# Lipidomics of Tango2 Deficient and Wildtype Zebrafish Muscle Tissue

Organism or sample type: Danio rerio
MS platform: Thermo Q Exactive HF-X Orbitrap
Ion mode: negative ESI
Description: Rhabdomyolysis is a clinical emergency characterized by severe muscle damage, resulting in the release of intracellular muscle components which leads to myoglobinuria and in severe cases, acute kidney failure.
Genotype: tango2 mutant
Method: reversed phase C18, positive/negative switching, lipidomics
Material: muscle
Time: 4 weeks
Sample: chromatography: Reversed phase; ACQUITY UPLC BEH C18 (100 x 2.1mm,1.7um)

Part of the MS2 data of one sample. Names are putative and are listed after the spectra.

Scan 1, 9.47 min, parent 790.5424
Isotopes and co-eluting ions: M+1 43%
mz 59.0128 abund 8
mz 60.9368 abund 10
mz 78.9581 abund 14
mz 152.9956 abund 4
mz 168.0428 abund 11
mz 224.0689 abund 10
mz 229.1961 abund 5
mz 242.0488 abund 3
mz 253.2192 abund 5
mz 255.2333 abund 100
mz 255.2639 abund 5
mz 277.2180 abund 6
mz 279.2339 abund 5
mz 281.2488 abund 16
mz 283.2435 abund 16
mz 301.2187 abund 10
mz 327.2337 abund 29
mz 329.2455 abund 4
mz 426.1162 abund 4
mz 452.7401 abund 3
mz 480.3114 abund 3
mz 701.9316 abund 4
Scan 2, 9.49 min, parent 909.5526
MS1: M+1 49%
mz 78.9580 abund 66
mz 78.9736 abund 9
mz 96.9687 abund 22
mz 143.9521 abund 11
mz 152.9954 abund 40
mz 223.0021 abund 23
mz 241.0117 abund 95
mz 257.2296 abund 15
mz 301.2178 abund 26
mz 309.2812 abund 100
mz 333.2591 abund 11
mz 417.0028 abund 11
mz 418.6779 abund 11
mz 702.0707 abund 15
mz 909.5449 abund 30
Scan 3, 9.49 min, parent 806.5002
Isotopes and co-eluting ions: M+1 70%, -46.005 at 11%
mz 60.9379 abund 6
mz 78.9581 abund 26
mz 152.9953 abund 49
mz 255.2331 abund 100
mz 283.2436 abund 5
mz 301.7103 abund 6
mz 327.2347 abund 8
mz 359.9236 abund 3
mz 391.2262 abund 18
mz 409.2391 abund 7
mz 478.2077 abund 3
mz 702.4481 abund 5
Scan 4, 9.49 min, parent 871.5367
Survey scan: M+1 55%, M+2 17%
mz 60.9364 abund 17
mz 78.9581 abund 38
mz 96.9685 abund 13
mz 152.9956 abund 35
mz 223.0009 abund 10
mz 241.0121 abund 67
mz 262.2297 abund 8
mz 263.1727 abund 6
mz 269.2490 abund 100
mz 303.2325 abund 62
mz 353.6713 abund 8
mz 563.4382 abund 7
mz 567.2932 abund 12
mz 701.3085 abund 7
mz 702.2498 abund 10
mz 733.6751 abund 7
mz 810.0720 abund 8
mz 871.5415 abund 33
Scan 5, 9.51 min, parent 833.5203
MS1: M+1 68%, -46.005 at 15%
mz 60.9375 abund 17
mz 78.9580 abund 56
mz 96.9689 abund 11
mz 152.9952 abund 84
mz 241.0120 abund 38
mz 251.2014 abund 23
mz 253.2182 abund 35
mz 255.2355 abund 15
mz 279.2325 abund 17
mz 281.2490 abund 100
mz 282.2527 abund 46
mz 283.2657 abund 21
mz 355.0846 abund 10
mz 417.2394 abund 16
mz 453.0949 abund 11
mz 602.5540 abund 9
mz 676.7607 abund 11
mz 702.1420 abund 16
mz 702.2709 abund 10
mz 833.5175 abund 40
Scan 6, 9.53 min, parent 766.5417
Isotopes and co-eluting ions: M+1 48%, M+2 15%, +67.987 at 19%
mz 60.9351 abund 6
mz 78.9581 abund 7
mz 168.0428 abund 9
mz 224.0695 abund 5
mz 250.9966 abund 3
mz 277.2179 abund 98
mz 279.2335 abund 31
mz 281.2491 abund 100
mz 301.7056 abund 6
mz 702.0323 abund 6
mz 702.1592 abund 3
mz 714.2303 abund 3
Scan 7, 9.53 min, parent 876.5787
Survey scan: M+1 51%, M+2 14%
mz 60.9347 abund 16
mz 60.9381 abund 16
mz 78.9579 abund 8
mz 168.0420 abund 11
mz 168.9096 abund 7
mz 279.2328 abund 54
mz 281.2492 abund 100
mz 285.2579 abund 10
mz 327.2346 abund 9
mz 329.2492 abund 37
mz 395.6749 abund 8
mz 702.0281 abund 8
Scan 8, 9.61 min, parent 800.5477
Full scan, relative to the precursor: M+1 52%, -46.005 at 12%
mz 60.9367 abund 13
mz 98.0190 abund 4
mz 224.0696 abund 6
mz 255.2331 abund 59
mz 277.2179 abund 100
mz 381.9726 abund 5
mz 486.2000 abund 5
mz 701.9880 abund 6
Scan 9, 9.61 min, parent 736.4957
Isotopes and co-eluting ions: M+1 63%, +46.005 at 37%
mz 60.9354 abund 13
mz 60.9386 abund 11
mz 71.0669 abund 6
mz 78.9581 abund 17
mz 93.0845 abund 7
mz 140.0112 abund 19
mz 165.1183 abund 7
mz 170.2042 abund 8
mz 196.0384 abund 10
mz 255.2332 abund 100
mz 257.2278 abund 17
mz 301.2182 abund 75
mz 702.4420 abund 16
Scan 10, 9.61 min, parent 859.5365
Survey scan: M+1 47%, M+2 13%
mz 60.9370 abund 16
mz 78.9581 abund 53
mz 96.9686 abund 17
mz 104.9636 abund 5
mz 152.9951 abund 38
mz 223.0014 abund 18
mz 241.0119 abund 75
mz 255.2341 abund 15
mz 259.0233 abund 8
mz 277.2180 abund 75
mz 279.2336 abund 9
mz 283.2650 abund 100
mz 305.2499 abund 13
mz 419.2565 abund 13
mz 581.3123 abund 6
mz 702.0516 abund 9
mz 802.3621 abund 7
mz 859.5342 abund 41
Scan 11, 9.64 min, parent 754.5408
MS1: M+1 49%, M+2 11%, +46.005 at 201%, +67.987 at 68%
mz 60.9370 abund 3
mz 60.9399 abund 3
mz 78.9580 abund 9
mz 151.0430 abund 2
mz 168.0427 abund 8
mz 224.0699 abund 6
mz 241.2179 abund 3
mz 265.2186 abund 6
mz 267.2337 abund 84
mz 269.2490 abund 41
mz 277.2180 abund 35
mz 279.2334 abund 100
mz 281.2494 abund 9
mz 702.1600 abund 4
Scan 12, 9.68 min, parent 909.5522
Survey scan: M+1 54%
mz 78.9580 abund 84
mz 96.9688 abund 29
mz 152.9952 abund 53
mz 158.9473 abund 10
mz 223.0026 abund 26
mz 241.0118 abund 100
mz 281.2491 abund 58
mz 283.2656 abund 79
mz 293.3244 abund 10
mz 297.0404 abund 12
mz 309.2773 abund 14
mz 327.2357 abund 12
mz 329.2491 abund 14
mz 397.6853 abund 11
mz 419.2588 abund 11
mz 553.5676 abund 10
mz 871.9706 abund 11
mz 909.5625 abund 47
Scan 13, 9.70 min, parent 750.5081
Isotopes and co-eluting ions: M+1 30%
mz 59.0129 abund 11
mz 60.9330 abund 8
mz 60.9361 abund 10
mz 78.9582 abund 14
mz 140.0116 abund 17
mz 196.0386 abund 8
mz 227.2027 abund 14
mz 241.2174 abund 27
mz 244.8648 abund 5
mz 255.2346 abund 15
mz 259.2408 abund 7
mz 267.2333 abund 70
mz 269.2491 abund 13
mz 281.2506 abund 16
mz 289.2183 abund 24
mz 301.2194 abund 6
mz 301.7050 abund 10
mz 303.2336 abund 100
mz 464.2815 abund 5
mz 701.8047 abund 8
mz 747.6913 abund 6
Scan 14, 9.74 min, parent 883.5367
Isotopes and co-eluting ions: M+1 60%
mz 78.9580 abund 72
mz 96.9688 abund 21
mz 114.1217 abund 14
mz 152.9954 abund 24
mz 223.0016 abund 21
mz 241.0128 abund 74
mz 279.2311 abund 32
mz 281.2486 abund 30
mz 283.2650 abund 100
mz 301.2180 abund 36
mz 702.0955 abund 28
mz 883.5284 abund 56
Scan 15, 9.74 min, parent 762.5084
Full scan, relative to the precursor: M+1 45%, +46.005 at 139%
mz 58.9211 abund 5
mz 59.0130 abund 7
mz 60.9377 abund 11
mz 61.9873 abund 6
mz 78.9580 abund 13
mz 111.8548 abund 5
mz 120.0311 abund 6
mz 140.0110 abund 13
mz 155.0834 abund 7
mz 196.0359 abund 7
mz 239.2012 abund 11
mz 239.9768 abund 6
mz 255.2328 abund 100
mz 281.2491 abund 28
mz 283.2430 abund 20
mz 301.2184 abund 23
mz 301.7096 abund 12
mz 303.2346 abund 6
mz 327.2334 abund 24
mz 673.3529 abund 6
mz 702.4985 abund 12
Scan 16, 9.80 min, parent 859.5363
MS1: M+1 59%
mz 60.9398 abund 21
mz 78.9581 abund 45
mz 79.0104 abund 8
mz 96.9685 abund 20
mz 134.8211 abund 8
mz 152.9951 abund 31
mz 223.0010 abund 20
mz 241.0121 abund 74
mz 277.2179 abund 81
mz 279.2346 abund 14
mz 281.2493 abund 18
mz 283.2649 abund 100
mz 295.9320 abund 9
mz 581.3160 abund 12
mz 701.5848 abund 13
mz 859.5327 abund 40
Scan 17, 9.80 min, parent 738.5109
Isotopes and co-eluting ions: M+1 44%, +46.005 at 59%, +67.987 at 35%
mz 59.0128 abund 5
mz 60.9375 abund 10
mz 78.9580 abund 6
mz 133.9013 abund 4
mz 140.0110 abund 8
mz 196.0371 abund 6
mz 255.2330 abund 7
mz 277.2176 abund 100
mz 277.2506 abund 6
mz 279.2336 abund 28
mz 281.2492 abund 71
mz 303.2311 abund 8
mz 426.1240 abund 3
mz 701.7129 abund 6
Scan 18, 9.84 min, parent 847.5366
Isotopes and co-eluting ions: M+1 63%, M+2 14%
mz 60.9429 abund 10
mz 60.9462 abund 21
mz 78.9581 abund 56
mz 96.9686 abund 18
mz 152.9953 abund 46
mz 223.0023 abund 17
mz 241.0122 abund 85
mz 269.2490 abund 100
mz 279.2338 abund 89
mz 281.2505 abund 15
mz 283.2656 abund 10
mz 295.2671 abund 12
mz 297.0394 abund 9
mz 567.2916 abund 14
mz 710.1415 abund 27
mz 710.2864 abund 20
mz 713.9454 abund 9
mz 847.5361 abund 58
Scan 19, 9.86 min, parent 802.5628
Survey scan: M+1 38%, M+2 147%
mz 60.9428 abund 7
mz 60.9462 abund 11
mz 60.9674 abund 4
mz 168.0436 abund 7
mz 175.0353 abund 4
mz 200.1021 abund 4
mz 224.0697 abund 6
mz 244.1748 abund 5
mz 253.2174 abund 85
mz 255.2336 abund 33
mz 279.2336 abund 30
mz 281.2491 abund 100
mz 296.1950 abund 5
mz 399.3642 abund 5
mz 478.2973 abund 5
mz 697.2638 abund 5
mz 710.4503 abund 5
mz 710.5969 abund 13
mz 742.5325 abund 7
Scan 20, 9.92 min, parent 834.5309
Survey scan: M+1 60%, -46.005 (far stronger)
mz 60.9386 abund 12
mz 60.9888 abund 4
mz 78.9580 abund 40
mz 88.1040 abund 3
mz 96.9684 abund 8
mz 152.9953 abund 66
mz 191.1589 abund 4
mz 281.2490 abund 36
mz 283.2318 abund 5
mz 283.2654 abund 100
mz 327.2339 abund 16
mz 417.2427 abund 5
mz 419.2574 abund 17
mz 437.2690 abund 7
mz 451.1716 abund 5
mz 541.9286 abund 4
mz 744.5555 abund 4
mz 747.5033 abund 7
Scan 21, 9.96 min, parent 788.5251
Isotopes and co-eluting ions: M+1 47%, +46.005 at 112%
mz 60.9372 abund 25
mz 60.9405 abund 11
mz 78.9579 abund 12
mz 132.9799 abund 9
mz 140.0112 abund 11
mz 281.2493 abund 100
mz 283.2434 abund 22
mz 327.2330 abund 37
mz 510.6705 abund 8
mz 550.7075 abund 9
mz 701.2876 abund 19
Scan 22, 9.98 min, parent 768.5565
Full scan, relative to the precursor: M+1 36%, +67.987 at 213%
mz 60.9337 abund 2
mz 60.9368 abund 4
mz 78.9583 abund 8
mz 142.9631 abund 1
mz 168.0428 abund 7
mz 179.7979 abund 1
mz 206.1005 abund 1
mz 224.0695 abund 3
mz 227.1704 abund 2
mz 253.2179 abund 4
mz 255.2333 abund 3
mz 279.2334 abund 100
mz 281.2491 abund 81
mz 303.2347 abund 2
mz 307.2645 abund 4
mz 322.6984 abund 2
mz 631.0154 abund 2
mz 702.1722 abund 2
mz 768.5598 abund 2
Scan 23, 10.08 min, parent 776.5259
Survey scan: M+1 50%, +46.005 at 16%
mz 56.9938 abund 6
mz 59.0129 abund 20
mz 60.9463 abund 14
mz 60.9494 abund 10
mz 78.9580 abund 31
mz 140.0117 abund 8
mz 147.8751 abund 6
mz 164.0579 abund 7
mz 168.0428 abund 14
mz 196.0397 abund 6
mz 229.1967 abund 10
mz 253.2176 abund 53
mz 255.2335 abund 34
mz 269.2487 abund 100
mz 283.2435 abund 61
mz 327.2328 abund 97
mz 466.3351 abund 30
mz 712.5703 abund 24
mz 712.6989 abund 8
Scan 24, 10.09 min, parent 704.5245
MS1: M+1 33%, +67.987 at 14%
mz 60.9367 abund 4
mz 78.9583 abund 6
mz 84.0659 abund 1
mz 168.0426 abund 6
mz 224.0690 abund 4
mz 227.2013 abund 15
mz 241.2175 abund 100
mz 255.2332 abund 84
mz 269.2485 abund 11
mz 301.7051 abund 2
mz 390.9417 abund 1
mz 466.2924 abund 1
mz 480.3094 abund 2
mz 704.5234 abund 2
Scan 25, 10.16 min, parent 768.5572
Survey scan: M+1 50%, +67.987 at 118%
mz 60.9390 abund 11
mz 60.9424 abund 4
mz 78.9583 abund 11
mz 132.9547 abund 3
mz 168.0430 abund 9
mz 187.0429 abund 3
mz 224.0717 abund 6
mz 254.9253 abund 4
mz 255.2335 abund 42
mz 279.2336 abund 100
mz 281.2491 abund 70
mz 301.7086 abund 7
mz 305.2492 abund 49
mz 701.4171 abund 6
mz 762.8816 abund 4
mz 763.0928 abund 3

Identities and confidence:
1 (790.5424): Likely formula C45H78NO8P ([M-H]-, ion C45H77NO8P-). Likely class: Glycerophospholipids.
Candidates for C45H78NO8P [M-H]-, with the chance of each: PE-NMe2(16:0/22:6(4Z,7Z,10Z,13Z,16Z,19Z)), CCC=CCC=CCC=CCC=CCC=CCC=CCCC(=O)OC(COC(=O)CCCCCCCCCCCCCCC)COP(=O)(O)OCCN(C)C 22%; PE-NMe2(22:6(4Z,7Z,10Z,13Z,16Z,19Z)/16:0), CCC=CCC=CCC=CCC=CCC=CCC=CCCC(=O)OCC(COP(=O)(O)OCCN(C)C)OC(=O)CCCCCCCCCCCCCCC 17%; not listed 61%
Peak assignments: 327.2337 = C22H31O2-; 301.2187 = C20H29O2-; 283.2435 = C21H31-; 281.2488 = C18H33O2-; 279.2339 = C18H31O2-; 277.2180 = C18H29O2-; 255.2333 = C16H31O2-; 253.2192 = C16H29O2-; 168.0428 = C8H8O4-•
2 (909.5526): phosphatidylinositol; PI 20:1_20:5; C49H83O13P; [M-H]-.
Peak assignments: 909.5449 = precursor; 309.2812 = C20H37O2-; 301.2178 = C20H29O2-; 257.2296 = C19H29-; 223.0021 = C6H8O7P-
3 (806.5002): Ion formula C44H73NO10P-; adduct and structure open. Likely class: Glycerophospholipids.
Peak assignments: 391.2262 = C19H36O6P-; 327.2347 = C22H31O2-; 283.2436 = C21H31-; 255.2331 = C16H31O2-
4 (871.5367): Fragments are those of a phosphatidylinositol. Mass fits PI 17:0_20:4, C46H81O13P, as [M-H]-.
Peak assignments: 871.5415 = precursor; 269.2490 = C17H33O2-; 241.0121 = C6H10O8P-; 152.9956 = C3H6O5P-
5 (833.5203): [M-H]- of PI 34:2, C43H79O13P (rule-based lipid annotation).
Peak assignments: 833.5175 = precursor; 355.0846 = C19H15O7-; 283.2657 = C18H35O2-; 281.2490 = C18H33O2-; 253.2182 = C16H29O2-; 241.0120 = C6H10O8P-
6 (766.5417): Likely formula C43H78NO8P ([M-H]-, ion C43H77NO8P-). Likely class: Glycerophospholipids.
Candidates for C43H78NO8P [M-H]-, with the chance of each: CCC=CCC=CCC=CCCCCCCCC(=O)OCC(COP(=O)(O)OCCN(C)C)OC(=O)CCCCCCCCCC=CCCCCCC 18%; not listed 82%
Peak assignments: 281.2491 = C18H33O2-; 279.2335 = C18H31O2-; 277.2179 = C18H29O2-; 224.0695 = C7H15NO5P-
7 (876.5787): Likely formula C48H82NO8P ([M+HCOO]-, ion C49H83NO10P-). Likely class: Glycerophospholipids.
Peak assignments: 329.2492 = C22H33O2-; 327.2346 = C22H31O2-; 281.2492 = C18H33O2-
8 (800.5477): Ion formula C43H79NO10P-; adduct and structure open. Likely class: Glycerophospholipids.
Peak assignments: 277.2179 = C18H29O2-; 255.2331 = C16H31O2-; 224.0696 = C7H15NO5P-
9 (736.4957): [M-H]- of PE 16:0_20:5, C41H72NO8P (rule-based lipid annotation).
Peak assignments: 301.2182 = C20H29O2-; 257.2278 = C19H29-; 255.2332 = C16H31O2-; 196.0384 = C5H11NO5P-; 140.0112 = C6H4O4-•
10 (859.5365): Head-group and chain ions give phosphatidylinositol: PI 18:0_18:3, C45H81O13P, [M-H]-.
Peak assignments: 859.5342 = precursor; 581.3123 = C27H50O11P-; 305.2499 = C20H33O2-; 283.2650 = C18H35O2-; 279.2336 = C18H31O2-; 277.2180 = C18H29O2-; 259.0233 = C6H12O9P-; 255.2341 = C16H31O2-; 223.0014 = C6H8O7P-
11 (754.5408): Likely formula C42H78NO8P ([M-H]-, ion C42H77NO8P-). Likely class: Glycerophospholipids.
Peak assignments: 281.2494 = C18H33O2-; 279.2334 = C18H31O2-; 277.2180 = C18H29O2-; 269.2490 = C17H33O2-; 267.2337 = C17H31O2-; 265.2186 = C17H29O2-; 224.0699 = C7H15NO5P-
12 (909.5522): Level 3: PI 40:6 | C49H83O13P | [M-H]-.
Peak assignments: 909.5625 = precursor; 419.2588 = C21H40O6P-; 329.2491 = C22H33O2-; 297.0404 = C9H14O9P-; 283.2656 = C18H35O2-; 281.2491 = C18H33O2-; 223.0026 = C6H8O7P-
13 (750.5081): Fragments are those of a phosphatidylethanolamine. Mass fits PE 17:1_20:4, C42H74NO8P, as [M-H]-. Chain lengths come from the fragments; sn-positions and double-bond positions are open.
Peak assignments: 464.2815 = C22H43NO7P-; 303.2336 = C20H31O2-; 301.2194 = C20H29O2-; 289.2183 = C19H29O2-; 281.2506 = C18H33O2-; 269.2491 = C17H33O2-; 267.2333 = C17H31O2-; 255.2346 = C16H31O2-; 241.2174 = C15H29O2-; 227.2027 = C14H27O2-; 196.0386 = C5H11NO5P-; 140.0116 = C2H7NO4P-
14 (883.5367): Fragments are those of a phosphatidylinositol. Mass fits PI 18:0_20:5, C47H81O13P, as [M-H]-. Chain lengths come from the fragments; sn-positions and double-bond positions are open.
Peak assignments: 883.5284 = precursor; 301.2180 = C20H29O2-; 283.2650 = C18H35O2-; 241.0128 = C6H10O8P-; 223.0016 = C6H8O7P-
15 (762.5084): [M-H]- of PE 38:6, C43H74NO8P (rule-based lipid annotation).
Peak assignments: 327.2334 = C22H31O2-; 303.2346 = C20H31O2-; 301.2184 = C20H29O2-; 281.2491 = C18H33O2-; 120.0311 = C3H6NO4-
16 (859.5363): Fragments are those of a phosphatidylinositol. Mass fits PI 18:0_18:3, C45H81O13P, as [M-H]-.
Peak assignments: 859.5327 = precursor; 283.2649 = C18H35O2-; 281.2493 = C18H33O2-; 279.2346 = C18H31O2-; 277.2179 = C18H29O2-; 241.0121 = C6H10O8P-
17 (738.5109): Fragments are those of a phosphatidylethanolamine. Mass fits PE 36:4, C41H74NO8P, as [M-H]-.
Peak assignments: 281.2492 = C18H33O2-; 279.2336 = C18H31O2-; 277.2176 = C18H29O2-
18 (847.5366): Level 3: PI 17:0_18:2 | C44H81O13P | [M-H]-.
Peak assignments: 847.5361 = precursor; 297.0394 = C9H14O9P-; 283.2656 = C18H35O2-; 281.2505 = C18H33O2-; 279.2338 = C18H31O2-; 269.2490 = C17H33O2-; 241.0122 = C6H10O8P-; 223.0023 = C6H8O7P-
19 (802.5628): Likely formula C42H80NO8P ([M+HCOO]-, ion C43H81NO10P-). Likely class: Glycerophospholipids.
Peak assignments: 710.5969 = C42H80NO7-; 478.2973 = C23H45NO7P-; 399.3642 = C28H47O-; 281.2491 = C18H33O2-; 279.2336 = C18H31O2-; 255.2336 = C16H31O2-; 224.0697 = C7H15NO5P-; 168.0436 = C4H11NO4P-
20 (834.5309): [M-H]- of PS 18:0_22:6, C46H78NO10P (rule-based lipid annotation).
Peak assignments: 437.2690 = C21H42O7P-; 419.2574 = C21H40O6P-; 417.2427 = C21H38O6P-; 327.2339 = C22H31O2-; 283.2654 = C18H35O2-; 281.2490 = C18H33O2-
21 (788.5251): Head-group and chain ions give phosphatidylethanolamine: PE 18:1_22:6, C45H76NO8P, [M-H]-. Double-bond positions are not determined.
Peak assignments: 327.2330 = C15H36O5P-; 283.2434 = C21H31-; 281.2493 = C18H33O2-; 140.0112 = C6H4O4-•
22 (768.5565): Likely formula C43H80NO8P ([M-H]-, ion C43H79NO8P-). Likely class: Glycerophospholipids.
Candidates for C43H80NO8P [M-H]-, with the chance of each: PE-NMe2(18:2(9Z,12Z)/18:1(9Z)), CCCCCC=CCC=CCCCCCCCC(=O)OCC(COP(=O)(O)OCCN(C)C)OC(=O)CCCCCCCC=CCCCCCCCC 14%; PE-NMe2(18:1(9Z)/18:2(9Z,12Z)), CCCCCC=CCC=CCCCCCCCC(=O)OC(COC(=O)CCCCCCCC=CCCCCCCCC)COP(=O)(O)OCCN(C)C 3%; not listed 83%
Peak assignments: 768.5598 = precursor; 281.2491 = C18H33O2-; 279.2334 = C18H31O2-; 253.2179 = C16H29O2-
23 (776.5259): Fragments are those of a phosphatidylethanolamine. Mass fits PE 17:0_22:6, C44H76NO8P, as [M-H]-.
Peak assignments: 466.3351 = C30H44NO3-; 327.2328 = C15H36O5P-; 283.2435 = C21H31-; 255.2335 = C16H31O2-; 253.2176 = C16H29O2-; 229.1967 = C17H25-; 196.0397 = C5H11NO5P-; 168.0428 = C8H8O4-•; 164.0579 = C5H10NO5-; 140.0117 = C2H7NO4P-
24 (704.5245): Likely formula C38H76NO8P ([M-H]-, ion C38H75NO8P-). Likely class: Glycerophospholipids.
Candidates for C38H76NO8P [M-H]-, with the chance of each: PE-NMe2(16:0/15:0), CCCCCCCCCCCCCCCC(=O)OCC(COP(=O)(O)OCCN(C)C)OC(=O)CCCCCCCCCCCCCC 13%; not listed 87%
Peak assignments: 704.5234 = precursor; 255.2332 = C16H31O2-; 241.2175 = C15H29O2-
25 (768.5572): [M-H]- of PE 38:3, C43H80NO8P.
Peak assignments: 305.2492 = C20H33O2-; 281.2491 = C18H33O2-; 279.2336 = C18H31O2-; 255.2335 = C16H31O2-; 168.0430 = C4H11NO4P-
